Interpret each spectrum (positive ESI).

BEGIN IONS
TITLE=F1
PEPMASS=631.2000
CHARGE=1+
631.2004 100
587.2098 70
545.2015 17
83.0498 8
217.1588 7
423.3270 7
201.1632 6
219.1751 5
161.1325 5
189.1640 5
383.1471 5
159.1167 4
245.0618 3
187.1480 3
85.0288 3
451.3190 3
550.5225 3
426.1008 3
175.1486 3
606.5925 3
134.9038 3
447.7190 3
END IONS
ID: Likely formula C29H36O14 ([M+Na]+, ion C29H36NaO14+). Retention time: 5.0 min.
Candidates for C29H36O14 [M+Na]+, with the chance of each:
- COc1cc(C2c3cc(O)c(OC)cc3CC(CO)C2COC2OC(COC(=O)CC(=O)O)C(O)C(O)C2O)ccc1O (in silico) 6%
- COc1cc(C2Oc3c(OC)cc(CCCO)cc3C2COC2OC(COC(=O)CC(=O)O)C(O)C(O)C2O)ccc1O (in silico) 4%
- CC1(C)CCCC2(C=O)C1=C(O)C(=O)C1=CC3CC(OC(=O)C3COC3OC(COC(=O)CC(=O)O)C(O)C(O)C3O)C12 (in silico) 3%
- not listed 87%
Peaks:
- 631.2004 C29H36NaO14+ (precursor)
- 587.2098 C28H36NaO12+ (loss of CO2)
- 383.1471 C20H24NaO6+
- 219.1751 C15H23O+
- 217.1588 C15H21O+
- 201.1632 C15H21+
- 189.1640 C14H21+
- 187.1480 C14H19+
- 175.1486 C13H19+
- 161.1325 C12H17+
- 159.1167 C12H15+
- 85.0288 C4H5O2+
- 83.0498 C5H7O+

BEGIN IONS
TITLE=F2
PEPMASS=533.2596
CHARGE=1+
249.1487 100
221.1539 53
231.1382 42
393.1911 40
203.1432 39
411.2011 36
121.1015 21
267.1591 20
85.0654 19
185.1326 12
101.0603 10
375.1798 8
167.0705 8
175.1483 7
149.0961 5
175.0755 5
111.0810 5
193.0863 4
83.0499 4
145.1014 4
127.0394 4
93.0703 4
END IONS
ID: Likely formula C25H40O12 ([M+H]+, ion C25H41O12+). Retention time: 5.0 min.
Peaks:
- 411.2011 C21H31O8+
- 267.1591 C15H23O4+
- 249.1487 C15H21O3+
- 231.1382 C15H19O2+
- 221.1539 C14H21O2+
- 203.1432 C14H19O+
- 193.0863 C11H13O3+
- 185.1326 C14H17+
- 175.1483 C13H19+
- 175.0755 C11H11O2+
- 167.0705 C9H11O3+
- 149.0961 C10H13O+
- 145.1014 C11H13+
- 121.1015 C9H13+
- 111.0810 C7H11O+
- 101.0603 C5H9O2+
- 85.0654 C5H9O+
- 83.0499 C5H7O+

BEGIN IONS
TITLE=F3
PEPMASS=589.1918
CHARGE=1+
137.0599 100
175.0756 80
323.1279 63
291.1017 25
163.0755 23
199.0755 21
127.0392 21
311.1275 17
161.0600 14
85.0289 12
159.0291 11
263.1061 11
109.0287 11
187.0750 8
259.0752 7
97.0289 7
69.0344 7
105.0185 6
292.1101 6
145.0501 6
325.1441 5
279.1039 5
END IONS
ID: The ion is C29H33O13+. Retention time: 5.0 min.
Peaks:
- 325.1441 C20H21O4+
- 323.1279 C20H19O4+
- 311.1275 C19H19O4+
- 291.1017 C19H15O3+
- 263.1061 C18H15O2+
- 259.0752 C18H11O2+
- 199.0755 C13H11O2+
- 187.0750 C12H11O2+
- 175.0756 C11H11O2+
- 163.0755 C10H11O2+
- 161.0600 C10H9O2+
- 159.0291 C6H7O5+
- 145.0501 C6H9O4+
- 137.0599 C8H9O2+
- 127.0392 C6H7O3+
- 109.0287 C6H5O2+
- 105.0185 C3H5O4+
- 97.0289 C5H5O2+
- 85.0289 C4H5O2+
- 69.0344 C4H5O+

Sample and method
Organism: Monarda punctata
Acquired on: Orbitrap Fusion
Material: flower
Setting: botanical garden, adult live plants
Dataset: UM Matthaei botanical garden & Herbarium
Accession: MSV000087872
